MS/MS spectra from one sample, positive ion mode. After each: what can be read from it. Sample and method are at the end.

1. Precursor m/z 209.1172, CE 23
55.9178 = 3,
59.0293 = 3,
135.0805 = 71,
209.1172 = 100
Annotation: The ion is C12H17O3+. Confidence 0.93. It comes off at 1708 s.
Assigned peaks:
  m/z 209.1172 precursor
  m/z 135.0805 C9H11O+ loss of C3H6O2

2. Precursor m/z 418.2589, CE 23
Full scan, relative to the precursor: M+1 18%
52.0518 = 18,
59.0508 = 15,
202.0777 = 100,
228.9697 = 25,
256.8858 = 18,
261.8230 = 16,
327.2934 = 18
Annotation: No annotation. It comes off at 1714 s.

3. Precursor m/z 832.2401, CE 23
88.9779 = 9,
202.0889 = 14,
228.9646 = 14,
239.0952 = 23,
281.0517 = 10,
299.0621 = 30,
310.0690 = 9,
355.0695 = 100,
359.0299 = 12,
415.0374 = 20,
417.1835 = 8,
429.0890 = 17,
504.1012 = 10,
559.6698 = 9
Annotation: No confident match or formula. It comes off at 1733 s.

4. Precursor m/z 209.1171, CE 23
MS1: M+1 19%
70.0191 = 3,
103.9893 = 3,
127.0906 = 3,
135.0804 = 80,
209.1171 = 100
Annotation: The ion is C12H17O3+. Confidence 0.92. It comes off at 1740 s.
Candidates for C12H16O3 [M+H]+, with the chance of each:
  ethyl 2-(4-methoxyphenyl)propanoate, CCOC(=O)C(C)c1ccc(OC)cc1: 14%
  none of these: 86%
Assigned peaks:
  m/z 209.1171 precursor
  m/z 135.0804 C9H11O+ loss of C3H6O2

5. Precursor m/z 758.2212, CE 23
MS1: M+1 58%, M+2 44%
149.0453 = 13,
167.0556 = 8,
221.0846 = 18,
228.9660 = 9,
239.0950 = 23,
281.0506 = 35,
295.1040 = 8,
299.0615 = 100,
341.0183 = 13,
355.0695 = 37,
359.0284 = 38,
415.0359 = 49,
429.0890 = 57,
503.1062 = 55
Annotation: Unassigned. It comes off at 1746 s.

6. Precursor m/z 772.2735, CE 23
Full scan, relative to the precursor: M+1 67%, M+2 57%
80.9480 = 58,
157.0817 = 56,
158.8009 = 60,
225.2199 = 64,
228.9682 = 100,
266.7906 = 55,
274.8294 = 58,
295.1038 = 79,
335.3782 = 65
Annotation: Unknown. It comes off at 1748 s.

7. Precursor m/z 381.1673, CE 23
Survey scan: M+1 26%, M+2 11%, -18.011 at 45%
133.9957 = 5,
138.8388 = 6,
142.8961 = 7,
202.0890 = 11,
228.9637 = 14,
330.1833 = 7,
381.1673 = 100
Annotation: Not annotated. It comes off at 1754 s.

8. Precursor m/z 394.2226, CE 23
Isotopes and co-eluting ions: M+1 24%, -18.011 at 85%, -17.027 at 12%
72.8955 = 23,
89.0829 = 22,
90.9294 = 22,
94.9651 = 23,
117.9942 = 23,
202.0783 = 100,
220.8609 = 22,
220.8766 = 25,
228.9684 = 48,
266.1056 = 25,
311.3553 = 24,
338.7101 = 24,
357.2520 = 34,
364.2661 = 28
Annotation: Unknown. It comes off at 1761 s.

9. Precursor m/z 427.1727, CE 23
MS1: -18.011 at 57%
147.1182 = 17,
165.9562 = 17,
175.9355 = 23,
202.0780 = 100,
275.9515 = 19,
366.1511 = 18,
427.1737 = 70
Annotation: Unknown. It comes off at 1775 s.

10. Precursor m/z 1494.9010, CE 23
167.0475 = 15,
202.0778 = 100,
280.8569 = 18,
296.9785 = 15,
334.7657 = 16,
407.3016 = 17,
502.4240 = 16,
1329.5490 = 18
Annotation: No confident match or formula. It comes off at 1776 s.

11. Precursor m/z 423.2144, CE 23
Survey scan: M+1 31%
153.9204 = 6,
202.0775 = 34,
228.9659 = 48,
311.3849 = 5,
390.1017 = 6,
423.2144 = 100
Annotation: Unassigned. It comes off at 1776 s.

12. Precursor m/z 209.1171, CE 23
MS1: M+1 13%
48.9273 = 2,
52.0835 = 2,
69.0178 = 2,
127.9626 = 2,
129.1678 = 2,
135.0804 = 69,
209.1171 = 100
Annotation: The ion is C12H17O3+. Confidence 0.96. It comes off at 1783 s.
Assigned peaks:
  m/z 209.1171 precursor
  m/z 135.0804 C9H11O+ loss of C3H6O2

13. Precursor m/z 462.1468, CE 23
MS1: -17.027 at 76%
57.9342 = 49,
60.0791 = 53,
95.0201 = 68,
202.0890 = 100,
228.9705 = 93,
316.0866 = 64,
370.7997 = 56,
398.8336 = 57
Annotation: No annotation. It comes off at 1785 s.

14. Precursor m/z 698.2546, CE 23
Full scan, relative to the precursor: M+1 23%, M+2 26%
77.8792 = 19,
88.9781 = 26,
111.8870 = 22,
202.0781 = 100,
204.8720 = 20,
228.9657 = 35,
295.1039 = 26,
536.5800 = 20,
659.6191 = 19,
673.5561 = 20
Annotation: Unassigned. It comes off at 1792 s.

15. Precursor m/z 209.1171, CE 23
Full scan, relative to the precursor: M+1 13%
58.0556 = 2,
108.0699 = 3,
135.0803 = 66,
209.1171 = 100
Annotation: The ion is C12H17O3+. Confidence 0.98. It comes off at 1794 s.
Assigned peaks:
  m/z 209.1171 precursor
  m/z 135.0803 C9H11O+ loss of C3H6O2

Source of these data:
Organism or sample type: Homo sapiens
Mass spectrometer: Thermo Orbitrap Exploris 240
Run details: treatment: mock infection; time: 24 hours post infection; material: cultured fibroblast cells; strain: HFF-hTERT fibroblasts; chromatography: Reversed phase; Phenomenex Kinetex C18 (100 x 2.1mm,2.6um)
Study: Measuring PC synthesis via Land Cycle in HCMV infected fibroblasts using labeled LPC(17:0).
